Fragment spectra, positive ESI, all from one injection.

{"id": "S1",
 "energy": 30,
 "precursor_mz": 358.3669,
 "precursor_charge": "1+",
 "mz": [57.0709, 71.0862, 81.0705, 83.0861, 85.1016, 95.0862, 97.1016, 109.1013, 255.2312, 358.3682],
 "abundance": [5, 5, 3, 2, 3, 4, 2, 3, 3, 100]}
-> Ion formula C22H48NO2+; adduct and structure open. Likely class: Fatty Acyls. Elutes at 16.6 min.
Peaks:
m/z 57.0709 C4H9+
m/z 71.0862 C5H11+
m/z 81.0705 C6H9+
m/z 83.0861 C6H11+
m/z 85.1016 C6H13+
m/z 95.0862 C7H11+
m/z 97.1016 C7H13+
m/z 109.1013 C8H13+
m/z 358.3682 C22H48NO2+ precursor

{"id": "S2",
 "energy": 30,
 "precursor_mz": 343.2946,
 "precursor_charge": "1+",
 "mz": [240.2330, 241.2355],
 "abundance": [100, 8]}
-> Ion formula C19H39N2O3+; adduct and structure open. Likely class: Carboxylic acids and derivatives. Elutes at 15.0 min.
Peaks:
m/z 240.2330 C15H30NO+ (loss of C4H9NO2)

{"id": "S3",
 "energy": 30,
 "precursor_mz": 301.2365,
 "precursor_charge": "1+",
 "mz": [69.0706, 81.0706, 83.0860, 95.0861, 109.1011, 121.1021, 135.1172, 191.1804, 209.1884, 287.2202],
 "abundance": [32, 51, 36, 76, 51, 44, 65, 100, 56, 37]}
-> Level 3: related to MG 18:1, with -C4H8 (-56.0626 Da). Formula C17H32O4, [M+H]+. Treat the relationship as a lead only. Elutes at 15.5 min.
Peaks:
m/z 69.0706 C5H9+
m/z 81.0706 C6H9+
m/z 83.0860 C6H11+
m/z 95.0861 C7H11+
m/z 109.1011 C8H13+ (loss of C9H20O4)
m/z 121.1021 C9H13+ (loss of C8H20O4)
m/z 135.1172 C10H15+ (loss of C7H18O4)
m/z 191.1804 C14H23+ (loss of C3H10O4)

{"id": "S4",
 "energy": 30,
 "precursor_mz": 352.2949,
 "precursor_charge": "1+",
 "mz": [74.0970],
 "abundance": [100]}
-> C20H38N3O2+ fits the precursor and fragments; [M+H]+ of C20H37N3O2. Structure not assigned. Elutes at 15.3 min.
Peaks:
m/z 74.0970 C4H12N+

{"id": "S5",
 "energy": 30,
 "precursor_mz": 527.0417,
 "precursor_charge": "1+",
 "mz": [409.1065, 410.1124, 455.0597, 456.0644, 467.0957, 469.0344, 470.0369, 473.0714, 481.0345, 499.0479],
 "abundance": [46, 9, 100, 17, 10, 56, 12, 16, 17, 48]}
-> No annotation. Elutes at 15.2 min.

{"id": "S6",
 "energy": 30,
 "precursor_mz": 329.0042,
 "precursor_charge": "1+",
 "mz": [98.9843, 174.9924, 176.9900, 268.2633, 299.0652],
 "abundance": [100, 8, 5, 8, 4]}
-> Unknown. Elutes at 15.3 min.

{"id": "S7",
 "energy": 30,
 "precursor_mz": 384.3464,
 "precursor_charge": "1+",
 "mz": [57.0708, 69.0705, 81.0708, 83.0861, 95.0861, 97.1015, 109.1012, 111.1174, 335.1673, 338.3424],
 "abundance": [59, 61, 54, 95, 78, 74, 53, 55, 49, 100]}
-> C23H46NO3+; most likely C23H45NO3 as [M+H]+. No structure assigned. Elutes at 16.5 min.
Chance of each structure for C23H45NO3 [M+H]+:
23-amino-23-oxotricosanoic acid, NC(=O)CCCCCCCCCCCCCCCCCCCCCC(=O)O: 0.13
none of these: 0.87
Peaks:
m/z 57.0708 C4H9+
m/z 69.0705 C5H9+
m/z 81.0708 C6H9+
m/z 83.0861 C6H11+
m/z 95.0861 C7H11+
m/z 97.1015 C7H13+
m/z 109.1012 C8H13+
m/z 111.1174 C8H15+
m/z 338.3424 C22H44NO+ (loss of CH2O2)

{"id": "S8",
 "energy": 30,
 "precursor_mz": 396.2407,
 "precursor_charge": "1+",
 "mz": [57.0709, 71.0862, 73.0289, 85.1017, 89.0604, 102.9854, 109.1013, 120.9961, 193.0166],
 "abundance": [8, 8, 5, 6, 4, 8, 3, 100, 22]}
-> C18H38NO6S+; most likely C18H34O6S as [M+NH4]+. No structure assigned. Likely class: Carboxylic acids and derivatives. Elutes at 16.7 min.
Chance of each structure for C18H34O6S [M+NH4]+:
CCCCCCCCCCCCOC(=O)CCS(=O)(=O)CCC(=O)O (in silico): 0.17
none of these: 0.83
Peaks:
m/z 57.0709 C4H9+
m/z 71.0862 C5H11+
m/z 73.0289 C3H5O2+
m/z 85.1017 C6H13+
m/z 102.9854 C3H3O2S+
m/z 120.9961 C3H5O3S+
m/z 193.0166 C6H9O5S+

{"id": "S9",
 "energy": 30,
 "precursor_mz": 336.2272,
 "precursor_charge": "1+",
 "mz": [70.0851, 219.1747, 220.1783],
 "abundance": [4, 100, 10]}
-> Formula C18H29N3O3 ([M+H]+), rings plus double bonds: 6. No structure assigned. Elutes at 16.2 min.
Peaks:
m/z 219.1747 C15H23O+ (loss of C3H7N3O2)

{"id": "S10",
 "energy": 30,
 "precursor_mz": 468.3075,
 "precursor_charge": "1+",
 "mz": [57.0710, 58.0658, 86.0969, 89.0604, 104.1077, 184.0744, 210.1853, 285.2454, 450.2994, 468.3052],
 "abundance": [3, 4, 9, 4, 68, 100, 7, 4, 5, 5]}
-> [M+H]+ of LPC 14:0, C22H46NO7P (rule-based lipid annotation). Elutes at 16.6 min.
Peaks:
m/z 86.0969 C5H12N+
m/z 89.0604 C4H9O2+
m/z 104.1077 C5H14NO+
m/z 184.0744 C5H15NO4P+
m/z 210.1853 C13H24NO+
m/z 450.2994 C22H45NO6P+ (loss of H2O)
m/z 468.3052 C22H47NO7P+ precursor

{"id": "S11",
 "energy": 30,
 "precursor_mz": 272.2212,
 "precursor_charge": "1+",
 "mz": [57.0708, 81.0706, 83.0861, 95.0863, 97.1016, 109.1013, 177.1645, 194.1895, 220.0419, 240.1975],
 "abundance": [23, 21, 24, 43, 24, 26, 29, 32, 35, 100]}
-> Ion formula C15H30NO3+; adduct and structure open. Elutes at 15.0 min.
Peaks:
m/z 57.0708 C4H9+
m/z 81.0706 C6H9+ (loss of C9H21NO3)
m/z 83.0861 C6H11+ (loss of C9H19NO3)
m/z 95.0863 C7H11+ (loss of C8H19NO3)
m/z 97.1016 C7H13+ (loss of C8H17NO3)
m/z 109.1013 C8H13+ (loss of C7H17NO3)
m/z 177.1645 C13H21+ (loss of C2H9NO3)
m/z 240.1975 C14H26NO2+ (loss of CH4O)

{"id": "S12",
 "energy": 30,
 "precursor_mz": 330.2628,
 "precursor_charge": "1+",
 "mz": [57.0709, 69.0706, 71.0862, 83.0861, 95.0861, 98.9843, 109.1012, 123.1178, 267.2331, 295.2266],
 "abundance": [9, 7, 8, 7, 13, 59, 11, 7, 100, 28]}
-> C18H36NO4+; most likely C18H32O4 as [M+NH4]+. No structure assigned. Elutes at 16.5 min.
Peaks:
m/z 57.0709 C4H9+
m/z 69.0706 C5H9+
m/z 71.0862 C5H11+
m/z 83.0861 C6H11+
m/z 95.0861 C7H11+
m/z 109.1012 C8H13+
m/z 123.1178 C9H15+
m/z 267.2331 C17H31O2+ (loss of CH5NO2)

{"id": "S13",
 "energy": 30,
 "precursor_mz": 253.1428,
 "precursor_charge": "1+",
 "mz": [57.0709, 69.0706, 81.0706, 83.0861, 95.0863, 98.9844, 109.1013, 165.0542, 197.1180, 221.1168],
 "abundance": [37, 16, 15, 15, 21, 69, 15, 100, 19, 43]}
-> C14H21O4+; most likely C14H20O4 as [M+H]+. No structure assigned. Elutes at 14.9 min.
Peaks:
m/z 57.0709 C4H9+ (loss of C10H12O4)
m/z 69.0706 C5H9+ (loss of C9H12O4)
m/z 81.0706 C6H9+ (loss of C8H12O4)
m/z 83.0861 C6H11+ (loss of C8H10O4)
m/z 95.0863 C7H11+ (loss of C7H10O4)
m/z 109.1013 C8H13+ (loss of C6H8O4)
m/z 165.0542 C9H9O3+ (loss of C5H12O)
m/z 197.1180 C11H17O3+ (loss of C3H4O)

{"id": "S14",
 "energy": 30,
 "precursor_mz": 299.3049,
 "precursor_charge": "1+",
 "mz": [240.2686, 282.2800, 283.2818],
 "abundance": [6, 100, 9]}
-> Ion formula C18H39N2O+; adduct and structure open. Elutes at 16.0 min.
Peaks:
m/z 240.2686 C16H34N+ (loss of C2H5NO)
m/z 282.2800 C18H36NO+ (loss of NH3)

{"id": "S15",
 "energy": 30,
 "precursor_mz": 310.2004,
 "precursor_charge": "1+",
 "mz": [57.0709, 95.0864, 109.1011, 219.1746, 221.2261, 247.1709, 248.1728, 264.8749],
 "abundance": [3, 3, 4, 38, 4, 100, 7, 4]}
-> C17H28NO4+; most likely C17H24O4 as [M+NH4]+. No structure assigned. Elutes at 15.8 min.
Peaks:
m/z 109.1011 C8H13+
m/z 219.1746 C15H23O+ (loss of C2H5NO3)
m/z 247.1709 C16H23O2+ (loss of CH5NO2)

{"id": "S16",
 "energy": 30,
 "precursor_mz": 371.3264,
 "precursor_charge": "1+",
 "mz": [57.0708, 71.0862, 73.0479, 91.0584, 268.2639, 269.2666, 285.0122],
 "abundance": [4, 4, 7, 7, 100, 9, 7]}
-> Ion formula C21H43N2O3+; adduct and structure open. Elutes at 16.2 min.
Peaks:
m/z 71.0862 C5H11+
m/z 268.2639 C17H34NO+ (loss of C4H9NO2)

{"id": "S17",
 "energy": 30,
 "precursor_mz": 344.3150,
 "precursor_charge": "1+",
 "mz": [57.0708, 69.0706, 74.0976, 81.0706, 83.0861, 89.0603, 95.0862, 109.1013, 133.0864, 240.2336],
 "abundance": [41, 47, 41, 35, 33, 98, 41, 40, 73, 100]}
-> Ion formula C20H42NO3+; adduct and structure open. Elutes at 16.5 min.
Peaks:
m/z 57.0708 C4H9+
m/z 69.0706 C5H9+
m/z 74.0976 C4H12N+
m/z 81.0706 C6H9+
m/z 83.0861 C6H11+
m/z 95.0862 C7H11+
m/z 109.1013 C8H13+
m/z 240.2336 C15H30NO+ (loss of C5H12O2)

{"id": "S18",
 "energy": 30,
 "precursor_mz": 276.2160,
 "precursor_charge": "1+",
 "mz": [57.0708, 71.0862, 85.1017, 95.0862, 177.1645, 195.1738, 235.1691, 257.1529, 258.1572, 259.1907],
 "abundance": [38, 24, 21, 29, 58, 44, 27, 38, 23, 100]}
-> C14H30NO4+; most likely C14H26O4 as [M+NH4]+. No structure assigned. Elutes at 14.9 min.
Chance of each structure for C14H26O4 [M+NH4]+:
Tetradecanedioic acid, O=C(O)CCCCCCCCCCCCC(=O)O: 0.28
none of these: 0.72
Peaks:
m/z 57.0708 C4H9+
m/z 71.0862 C5H11+
m/z 85.1017 C6H13+ (loss of C8H17NO4)
m/z 95.0862 C7H11+ (loss of C7H19NO4)
m/z 177.1645 C13H21+ (loss of CH9NO4)
m/z 259.1907 C14H27O4+ (loss of NH3)

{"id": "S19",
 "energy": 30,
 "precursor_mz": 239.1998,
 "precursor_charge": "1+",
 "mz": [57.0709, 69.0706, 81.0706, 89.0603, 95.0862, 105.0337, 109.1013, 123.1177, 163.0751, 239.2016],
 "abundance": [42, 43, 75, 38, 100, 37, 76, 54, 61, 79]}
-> C15H27O2+; most likely C15H26O2 as [M+H]+. No structure assigned. Elutes at 15.9 min.
Peaks:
m/z 57.0709 C4H9+ (loss of C11H18O2)
m/z 69.0706 C5H9+ (loss of C10H18O2)
m/z 81.0706 C6H9+ (loss of C9H18O2)
m/z 95.0862 C7H11+ (loss of C8H16O2)
m/z 109.1013 C8H13+ (loss of C7H14O2)
m/z 123.1177 C9H15+ (loss of C6H12O2)
m/z 239.2016 C15H27O2+ precursor

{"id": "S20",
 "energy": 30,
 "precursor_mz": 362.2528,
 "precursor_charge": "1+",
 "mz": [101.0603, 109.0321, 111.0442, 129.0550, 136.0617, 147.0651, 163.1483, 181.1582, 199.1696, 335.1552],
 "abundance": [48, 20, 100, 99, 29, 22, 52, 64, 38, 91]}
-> Ion formula C18H36NO6+; adduct and structure open. Likely class: Fatty Acyls. Elutes at 15.1 min.
Peaks:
m/z 101.0603 C5H9O2+
m/z 111.0442 C6H7O2+
m/z 129.0550 C6H9O3+
m/z 147.0651 C6H11O4+
m/z 163.1483 C12H19+ (loss of C6H17NO6)
m/z 199.1696 C12H23O2+ (loss of C6H13NO4)

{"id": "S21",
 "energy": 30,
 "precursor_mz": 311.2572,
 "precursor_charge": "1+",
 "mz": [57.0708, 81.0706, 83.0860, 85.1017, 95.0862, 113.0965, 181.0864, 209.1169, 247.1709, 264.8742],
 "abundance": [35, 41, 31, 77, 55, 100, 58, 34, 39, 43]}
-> Ion formula C19H35O3+; adduct and structure open. Elutes at 16.5 min.
Peaks:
m/z 57.0708 C4H9+
m/z 81.0706 C6H9+
m/z 83.0860 C6H11+
m/z 85.1017 C6H13+
m/z 95.0862 C7H11+
m/z 113.0965 C7H13O+ (loss of C12H22O2)

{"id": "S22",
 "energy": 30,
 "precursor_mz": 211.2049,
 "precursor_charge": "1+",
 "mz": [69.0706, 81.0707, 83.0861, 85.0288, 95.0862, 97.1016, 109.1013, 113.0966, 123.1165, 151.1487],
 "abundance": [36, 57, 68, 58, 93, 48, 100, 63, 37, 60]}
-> C14H27O+; most likely C14H26O as [M+H]+. No structure assigned. Elutes at 15.1 min.
Peaks:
m/z 69.0706 C5H9+ (loss of C9H18O)
m/z 81.0707 C6H9+ (loss of C8H18O)
m/z 83.0861 C6H11+ (loss of C8H16O)
m/z 95.0862 C7H11+ (loss of C7H16O)
m/z 97.1016 C7H13+ (loss of C7H14O)
m/z 109.1013 C8H13+ (loss of C6H14O)
m/z 113.0966 C7H13O+ (loss of C7H14)
m/z 123.1165 C9H15+ (loss of C5H12O)
m/z 151.1487 C11H19+ (loss of C3H8O)

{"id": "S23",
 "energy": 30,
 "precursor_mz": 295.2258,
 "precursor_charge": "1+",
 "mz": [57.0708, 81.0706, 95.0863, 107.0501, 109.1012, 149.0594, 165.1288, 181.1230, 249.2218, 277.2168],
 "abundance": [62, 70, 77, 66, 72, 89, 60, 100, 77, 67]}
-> Ion formula C18H31O3+; adduct and structure open. Elutes at 16.4 min.
Peaks:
m/z 57.0708 C4H9+
m/z 81.0706 C6H9+
m/z 95.0863 C7H11+
m/z 107.0501 C7H7O+ (loss of C11H24O2)
m/z 109.1012 C8H13+ (loss of C10H18O3)
m/z 149.0594 C9H9O2+ (loss of C9H22O)
m/z 165.1288 C11H17O+ (loss of C7H14O2)
m/z 181.1230 C11H17O2+ (loss of C7H14O)
m/z 249.2218 C17H29O+ (loss of CH2O2)
m/z 277.2168 C18H29O2+ (loss of H2O)

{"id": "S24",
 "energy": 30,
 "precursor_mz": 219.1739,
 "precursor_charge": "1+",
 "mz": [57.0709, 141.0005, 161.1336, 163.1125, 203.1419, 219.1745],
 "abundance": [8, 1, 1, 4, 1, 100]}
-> C15H23O+; most likely C15H22O as [M+H]+. No structure assigned. Elutes at 15.3 min.
Chance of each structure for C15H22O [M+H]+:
3,5-Di-tert-butylbenzaldehyde, CC(C)(C)c1cc(C=O)cc(C(C)(C)C)c1: 0.20
none of these: 0.80
Peaks:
m/z 57.0709 C4H9+ (loss of C11H14O)
m/z 161.1336 C12H17+ (loss of C3H6O)
m/z 163.1125 C11H15O+ (loss of C4H8)
m/z 219.1745 C15H23O+ precursor

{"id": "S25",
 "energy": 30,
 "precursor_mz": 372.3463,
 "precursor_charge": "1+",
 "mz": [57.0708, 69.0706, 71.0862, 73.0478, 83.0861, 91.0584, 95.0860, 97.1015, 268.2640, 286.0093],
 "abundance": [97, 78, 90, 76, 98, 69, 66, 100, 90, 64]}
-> Ion formula C22H46NO3+; adduct and structure open. Elutes at 16.5 min.
Peaks:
m/z 57.0708 C4H9+
m/z 69.0706 C5H9+
m/z 71.0862 C5H11+
m/z 83.0861 C6H11+
m/z 95.0860 C7H11+
m/z 97.1015 C7H13+
m/z 268.2640 C17H34NO+ (loss of C5H12O2)

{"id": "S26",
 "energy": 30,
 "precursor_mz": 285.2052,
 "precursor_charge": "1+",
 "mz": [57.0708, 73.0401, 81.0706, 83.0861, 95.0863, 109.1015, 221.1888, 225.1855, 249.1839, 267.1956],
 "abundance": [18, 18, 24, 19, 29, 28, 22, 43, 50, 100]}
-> Ion formula C16H29O4+; adduct and structure open. Elutes at 14.8 min.
Peaks:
m/z 57.0708 C4H9+
m/z 81.0706 C6H9+
m/z 83.0861 C6H11+
m/z 95.0863 C7H11+ (loss of C9H18O4)
m/z 109.1015 C8H13+ (loss of C8H16O4)
m/z 225.1855 C14H25O2+ (loss of C2H4O2)
m/z 267.1956 C16H27O3+ (loss of H2O)

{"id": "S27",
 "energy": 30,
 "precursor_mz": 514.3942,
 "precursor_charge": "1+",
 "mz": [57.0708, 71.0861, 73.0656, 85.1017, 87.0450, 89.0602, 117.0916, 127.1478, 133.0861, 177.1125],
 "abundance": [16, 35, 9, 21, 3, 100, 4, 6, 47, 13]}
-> C25H56NO9+; most likely C25H52O9 as [M+NH4]+. No structure assigned. Likely class: Organooxygen compounds. Elutes at 16.0 min.
Chance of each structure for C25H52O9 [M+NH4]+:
CCCCCCCCCOCCOCCOCCOCCOCCOCCOCCOCCO: 0.46
CC(C)CCCCCCOCCOCCOCCOCCOCCOCCOCCOCCO (in silico): 0.03
none of these: 0.51
Peaks:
m/z 57.0708 C4H9+
m/z 71.0861 C5H11+
m/z 73.0656 C4H9O+
m/z 85.1017 C6H13+
m/z 89.0602 C4H9O2+
m/z 117.0916 C6H13O2+
m/z 127.1478 C9H19+
m/z 133.0861 C6H13O3+
m/z 177.1125 C8H17O4+

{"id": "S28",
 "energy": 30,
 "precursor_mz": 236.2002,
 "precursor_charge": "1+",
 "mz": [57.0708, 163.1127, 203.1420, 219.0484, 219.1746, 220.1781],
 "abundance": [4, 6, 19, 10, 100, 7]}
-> Ion formula C15H26NO+; adduct and structure open. Elutes at 15.8 min.
Chance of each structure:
2-(aminomethyl)-3,5-ditert-butyl-phenol, CC(C)(C)c1cc(O)c(CN)c(C(C)(C)C)c1 as [M+H]+: 0.24
3,5-Di-tert-butylbenzaldehyde, CC(C)(C)c1cc(C=O)cc(C(C)(C)C)c1 as [M+NH4]+: 0.21
4-(aminomethyl)-2,6-ditert-butylphenol, CC(C)(C)c1cc(CN)cc(C(C)(C)C)c1O as [M+H]+: 0.10
none of these: 0.45
Peaks:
m/z 163.1127 C11H15O+ (loss of C4H11N)
m/z 219.1746 C15H23O+ (loss of NH3)

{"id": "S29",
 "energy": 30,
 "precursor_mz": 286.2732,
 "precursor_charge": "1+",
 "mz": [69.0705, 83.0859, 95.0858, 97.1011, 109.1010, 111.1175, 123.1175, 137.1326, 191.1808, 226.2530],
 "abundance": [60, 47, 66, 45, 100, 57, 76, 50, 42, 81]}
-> Ion formula C17H36NO2+; adduct and structure open. Elutes at 15.7 min.
Peaks:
m/z 69.0705 C5H9+
m/z 83.0859 C6H11+
m/z 95.0858 C7H11+ (loss of C10H25NO2)
m/z 97.1011 C7H13+ (loss of C10H23NO2)
m/z 109.1010 C8H13+ (loss of C9H23NO2)
m/z 111.1175 C8H15+ (loss of C9H21NO2)
m/z 123.1175 C9H15+ (loss of C8H21NO2)
m/z 137.1326 C10H17+ (loss of C7H19NO2)
m/z 191.1808 C14H23+ (loss of C3H13NO2)
m/z 226.2530 C15H32N+ (loss of C2H4O2)

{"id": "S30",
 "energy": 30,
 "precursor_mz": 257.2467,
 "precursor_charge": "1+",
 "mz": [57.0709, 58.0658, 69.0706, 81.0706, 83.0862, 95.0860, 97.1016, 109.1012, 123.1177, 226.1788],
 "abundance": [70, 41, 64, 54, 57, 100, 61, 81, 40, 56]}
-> C16H33O2+; most likely C16H32O2 as [M+H]+. No structure assigned. Elutes at 16.3 min.
Peaks:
m/z 57.0709 C4H9+
m/z 69.0706 C5H9+ (loss of C11H24O2)
m/z 81.0706 C6H9+ (loss of C10H24O2)
m/z 83.0862 C6H11+ (loss of C10H22O2)
m/z 95.0860 C7H11+ (loss of C9H22O2)
m/z 97.1016 C7H13+ (loss of C9H20O2)
m/z 109.1012 C8H13+ (loss of C8H20O2)
m/z 123.1177 C9H15+ (loss of C7H18O2)

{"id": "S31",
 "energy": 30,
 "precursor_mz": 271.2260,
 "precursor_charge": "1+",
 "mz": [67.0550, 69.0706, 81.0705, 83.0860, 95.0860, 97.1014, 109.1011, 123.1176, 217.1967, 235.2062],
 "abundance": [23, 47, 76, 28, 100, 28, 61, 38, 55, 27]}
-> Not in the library, but it fragments like 8-hydroxy-8-(3-octyloxiran-2-yl)octanoic acid (CCCCCCCCC1OC1C(O)CCCCCCC(=O)O) offset by -44.0262 = -C2H4O. So [M+H]+ of C16H30O3. The link is tentative. Elutes at 16.5 min.
Peaks:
m/z 67.0550 C5H7+
m/z 69.0706 C5H9+
m/z 81.0705 C6H9+ (loss of C10H22O3)
m/z 83.0860 C6H11+ (loss of C10H20O3)
m/z 95.0860 C7H11+ (loss of C9H20O3)
m/z 97.1014 C7H13+ (loss of C9H18O3)
m/z 109.1011 C8H13+ (loss of C8H18O3)
m/z 123.1176 C9H15+ (loss of C7H16O3)
m/z 217.1967 C16H25+ (loss of 3 H2O)
m/z 235.2062 C16H27O+ (loss of 2 H2O)

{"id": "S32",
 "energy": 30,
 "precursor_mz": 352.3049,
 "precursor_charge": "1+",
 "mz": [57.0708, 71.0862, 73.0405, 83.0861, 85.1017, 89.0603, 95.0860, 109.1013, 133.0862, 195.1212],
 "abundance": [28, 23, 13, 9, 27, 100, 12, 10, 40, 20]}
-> C18H42NO5+; most likely C18H38O5 as [M+NH4]+. No structure assigned. Likely class: Organooxygen compounds. Elutes at 16.4 min.
Chance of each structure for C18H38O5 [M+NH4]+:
2-[2-[2-(2-decoxyethoxy)ethoxy]ethoxy]ethanol, CCCCCCCCCCOCCOCCOCCOCCO: 0.44
2-[2-[2-[2-(8-methylnonoxy)ethoxy]ethoxy]ethoxy]ethanol, CC(C)CCCCCCCOCCOCCOCCOCCO: 0.04
none of these: 0.52
Peaks:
m/z 57.0708 C4H9+
m/z 71.0862 C5H11+
m/z 83.0861 C6H11+
m/z 85.1017 C6H13+
m/z 95.0860 C7H11+
m/z 109.1013 C8H13+

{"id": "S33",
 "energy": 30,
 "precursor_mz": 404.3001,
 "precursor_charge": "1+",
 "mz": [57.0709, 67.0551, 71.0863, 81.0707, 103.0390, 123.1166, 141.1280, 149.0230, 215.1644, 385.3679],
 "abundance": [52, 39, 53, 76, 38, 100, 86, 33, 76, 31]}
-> C21H42NO6+; most likely C21H38O6 as [M+NH4]+. No structure assigned. Elutes at 15.8 min.
Peaks:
m/z 57.0709 C4H9+
m/z 67.0551 C5H7+
m/z 71.0863 C5H11+
m/z 81.0707 C6H9+
m/z 103.0390 C4H7O3+
m/z 123.1166 C9H15+
m/z 141.1280 C9H17O+
m/z 149.0230 C8H5O3+
m/z 215.1644 C12H23O3+ (loss of C9H19NO3)

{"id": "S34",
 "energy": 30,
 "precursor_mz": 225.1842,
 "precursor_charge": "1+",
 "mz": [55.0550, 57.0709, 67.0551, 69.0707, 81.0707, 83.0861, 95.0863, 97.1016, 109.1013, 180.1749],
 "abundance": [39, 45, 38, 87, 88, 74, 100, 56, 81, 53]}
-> Ion formula C14H25O2+; adduct and structure open. Elutes at 15.9 min.
Peaks:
m/z 55.0550 C4H7+ (loss of C10H18O2)
m/z 57.0709 C4H9+ (loss of C10H16O2)
m/z 67.0551 C5H7+ (loss of C9H18O2)
m/z 69.0707 C5H9+ (loss of C9H16O2)
m/z 81.0707 C6H9+ (loss of C8H16O2)
m/z 83.0861 C6H11+ (loss of C8H14O2)
m/z 95.0863 C7H11+ (loss of C7H14O2)
m/z 97.1016 C7H13+ (loss of C7H12O2)
m/z 109.1013 C8H13+ (loss of C6H12O2)

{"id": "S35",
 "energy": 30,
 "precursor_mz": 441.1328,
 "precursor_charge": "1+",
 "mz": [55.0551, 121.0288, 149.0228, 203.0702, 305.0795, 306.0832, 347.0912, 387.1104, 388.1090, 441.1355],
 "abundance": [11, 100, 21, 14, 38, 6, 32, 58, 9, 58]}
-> Unknown. Elutes at 15.5 min.

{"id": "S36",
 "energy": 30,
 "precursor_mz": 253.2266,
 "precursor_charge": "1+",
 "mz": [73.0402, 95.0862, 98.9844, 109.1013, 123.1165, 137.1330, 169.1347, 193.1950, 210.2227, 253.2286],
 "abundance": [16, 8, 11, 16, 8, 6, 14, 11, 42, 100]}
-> Ion formula C15H29N2O+; adduct and structure open. Another ion of the same compound would help confirm this. Elutes at 15.7 min.
Peaks:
m/z 73.0402 C2H5N2O+ (loss of C13H24)
m/z 95.0862 C7H11+ (loss of C8H18N2O)
m/z 109.1013 C8H13+ (loss of C7H16N2O)
m/z 123.1165 C9H15+ (loss of C6H14N2O)
m/z 137.1330 C10H17+ (loss of C5H12N2O)
m/z 169.1347 C9H17N2O+ (loss of C6H12)
m/z 193.1950 C14H25+ (loss of CH4N2O)
m/z 210.2227 C14H28N+ (loss of HNCO)
m/z 253.2286 C15H29N2O+ precursor

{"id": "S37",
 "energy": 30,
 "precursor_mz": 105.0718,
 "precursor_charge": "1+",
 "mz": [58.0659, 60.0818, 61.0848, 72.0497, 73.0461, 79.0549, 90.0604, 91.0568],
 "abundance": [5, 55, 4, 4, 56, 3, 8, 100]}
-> No annotation. Elutes at 16.4 min.

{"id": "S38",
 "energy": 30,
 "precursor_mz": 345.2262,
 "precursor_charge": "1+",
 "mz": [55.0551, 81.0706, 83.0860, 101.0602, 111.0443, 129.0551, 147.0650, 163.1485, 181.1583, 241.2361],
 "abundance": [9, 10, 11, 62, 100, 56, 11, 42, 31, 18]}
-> C18H33O6+; most likely C18H32O6 as [M+H]+. No structure assigned. Elutes at 15.1 min.
Chance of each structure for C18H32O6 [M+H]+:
O=C(O)CCCCCCCCCCCOC(=O)CCCCC(=O)O (in silico): 0.12
none of these: 0.88
Peaks:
m/z 55.0551 C4H7+
m/z 81.0706 C6H9+
m/z 83.0860 C6H11+
m/z 101.0602 C5H9O2+
m/z 111.0443 C6H7O2+
m/z 129.0551 C6H9O3+
m/z 147.0650 C6H11O4+ (loss of C12H22O2)
m/z 163.1485 C12H19+ (loss of C6H14O6)
m/z 181.1583 C12H21O+ (loss of C6H12O5)

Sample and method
Organism or sample type: Homo sapiens
MS platform: Agilent 6545 QTOF
Genotype: KDM2B knockdown (shKDM2B)
Extract: 80% methanol
Strain: MDA-MB-231
Material: breast cancer cells
Run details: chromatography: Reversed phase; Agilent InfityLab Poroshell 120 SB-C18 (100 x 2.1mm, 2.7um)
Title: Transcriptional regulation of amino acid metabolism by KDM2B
